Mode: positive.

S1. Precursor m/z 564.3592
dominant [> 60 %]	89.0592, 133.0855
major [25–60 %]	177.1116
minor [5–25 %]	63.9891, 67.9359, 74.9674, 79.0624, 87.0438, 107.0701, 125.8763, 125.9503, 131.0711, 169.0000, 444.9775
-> dodecaethylene glycol, OCCOCCOCCOCCOCCOCCOCCOCCOCCOCCOCCOCCO; C24H50O13, [M+NH4]+. No standard was run. Estimated probability 0.95. It comes off at 4.0 min.
Fragment ions: 87.0438 = C4H7O2+; 89.0592 = C4H9O2+ (piece *CCOCCO); 107.0701 = C4H11O3+ (piece *OCCOCCO); 133.0855 = C6H13O3+ (piece *CCOCCOCCO); 177.1116 = C8H17O4+ (piece *CCOCCOCCOCCO)
Structure candidates for C24H50O13 [M+NH4]+, most likely first: dodecaethylene glycol, OCCOCCOCCOCCOCCOCCOCCOCCOCCOCCOCCOCCO 0.95; none of these 0.05

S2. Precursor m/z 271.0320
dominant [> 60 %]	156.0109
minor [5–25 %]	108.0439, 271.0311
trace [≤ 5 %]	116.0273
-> sulfamethizole, Cc1nnc(NS(=O)(=O)c2ccc(N)cc2)s1; C9H10N4O2S2, [M+H]+. No standard was run. Class: Benzene and substituted derivatives. Estimated probability 0.93. It comes off at 3.8 min.
Fragment ions: 108.0439 = C6H6NO+ (loss of C3H5N3OS2); 156.0109 = C6H6NO2S+ (piece *S(=O)(=O)c1ccc(N)cc1); 271.0311 = precursor
Structure candidates for C9H10N4O2S2 [M+H]+, most likely first: sulfamethizole, Cc1nnc(NS(=O)(=O)c2ccc(N)cc2)s1 0.93; none of these 0.07

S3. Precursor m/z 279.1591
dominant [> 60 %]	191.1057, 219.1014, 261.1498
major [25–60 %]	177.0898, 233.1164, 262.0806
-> Composition C16H23O4+; not identified further. Estimated probability 0.99. It comes off at 3.0 min.
Fragment ions: 177.0898 = C11H13O2+ (loss of C5H10O2); 191.1057 = C12H15O2+ (loss of C4H8O2); 219.1014 = C13H15O3+ (loss of C3H8O); 233.1164 = C14H17O3+ (loss of C2H6O)

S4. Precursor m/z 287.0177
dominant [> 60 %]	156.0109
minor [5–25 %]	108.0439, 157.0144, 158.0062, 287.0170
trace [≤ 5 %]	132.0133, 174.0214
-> Unassigned. It comes off at 4.1 min.

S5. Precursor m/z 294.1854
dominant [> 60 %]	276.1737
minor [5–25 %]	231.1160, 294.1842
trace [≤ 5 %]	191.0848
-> Ion C20H24NO+, likely [M+H]+ of C20H23NO; structure open. Estimated probability 1.00. It comes off at 4.5 min.
Fragment ions: 231.1160 = C18H15+ (loss of C2H9NO); 276.1737 = C20H22N+ (loss of H2O); 294.1842 = precursor
Structure candidates for C20H23NO [M+H]+, most likely first: E-10-Hydroxyamitriptyline, CN(C)CCC=C1c2ccccc2CC(O)c2ccccc21 0.49; CN(C)CCCC1(O)c2ccccc2C=Cc2ccccc21 0.15; CN(C)CCCC1(O)C=c2ccccc2=Cc2ccccc21 0.10; none of these 0.26

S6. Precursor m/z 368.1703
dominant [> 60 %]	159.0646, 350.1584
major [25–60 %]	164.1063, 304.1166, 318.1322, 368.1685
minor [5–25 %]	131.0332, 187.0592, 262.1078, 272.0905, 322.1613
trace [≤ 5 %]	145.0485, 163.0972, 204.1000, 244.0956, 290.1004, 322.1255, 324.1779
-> Ion C18H26NO7+, likely [M+H]+ of C18H25NO7; structure open. Estimated probability 0.85. It comes off at 3.1 min.
Fragment ions: 131.0332 = C5H7O4+; 145.0485 = C6H9O4+; 159.0646 = C7H11O4+; 164.1063 = C10H14NO+; 187.0592 = C8H11O5+ (loss of C10H15NO2); 272.0905 = C15H14NO4+ (loss of C3H12O3); 290.1004 = C15H16NO5+ (loss of C3H10O2); 304.1166 = C16H18NO5+ (loss of C2H8O2); 318.1322 = C17H20NO5+ (loss of CH6O2); 350.1584 = C18H24NO6+ (loss of H2O); 368.1685 = precursor

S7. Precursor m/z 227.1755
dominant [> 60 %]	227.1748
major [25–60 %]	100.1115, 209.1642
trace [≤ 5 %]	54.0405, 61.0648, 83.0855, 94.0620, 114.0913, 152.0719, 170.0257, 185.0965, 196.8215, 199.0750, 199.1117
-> Composition C12H23N2O2+; not identified further. Estimated probability 1.00. It comes off at 4.9 min.
Fragment ions: 100.1115 = C6H14N+ (loss of C6H9NO2); 209.1642 = C12H21N2O+ (loss of H2O); 227.1748 = precursor

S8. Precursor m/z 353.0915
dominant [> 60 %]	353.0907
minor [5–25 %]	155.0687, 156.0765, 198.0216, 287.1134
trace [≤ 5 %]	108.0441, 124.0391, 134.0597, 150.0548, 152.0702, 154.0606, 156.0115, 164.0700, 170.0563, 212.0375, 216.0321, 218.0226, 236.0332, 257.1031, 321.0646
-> N4-Acetylsulfadimethoxine, C14H16N4O5S, [M+H]+, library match (level 2). SMILES COc1cc(OC)nc(NS(=O)(=O)c2ccc(NC(C)=O)cc2)n1. (Benzenoids / Benzene and substituted derivatives). It comes off at 5.4 min.
Fragment ions: 108.0441 = C6H6NO+; 134.0597 = C8H8NO+ (piece *c1ccc(NC(C)=O)cc1); 150.0548 = C8H8NO2+; 154.0606 = C6H8N3O2+ (piece *Nc1nc(OC)cc(OC)n1); 156.0765 = C6H10N3O2+ (piece *Nc1nc(OC)cc(OC)n1); 164.0700 = C9H10NO2+ (loss of C5H7N3O3S); 198.0216 = C8H8NO3S+ (piece *S(=O)(=O)c1ccc(NC(C)=O)cc1); 212.0375 = C9H10NO3S+ (loss of C5H7N3O2); 218.0226 = C6H8N3O4S+ (piece *S(=O)(=O)Nc1nc(OC)cc(OC)n1); 257.1031 = C13H13N4O2+ (loss of CH4O3S); 287.1134 = C14H15N4O3+ (loss of H2O2S); 321.0646 = C13H13N4O4S+ (loss of CH4O); 353.0907 = precursor

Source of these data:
Instrument: LTQ Orbitrap Elite
Study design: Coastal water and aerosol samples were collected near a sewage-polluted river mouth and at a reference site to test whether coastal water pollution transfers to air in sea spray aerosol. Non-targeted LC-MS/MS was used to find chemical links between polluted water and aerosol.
Run type: pooled QC
Title: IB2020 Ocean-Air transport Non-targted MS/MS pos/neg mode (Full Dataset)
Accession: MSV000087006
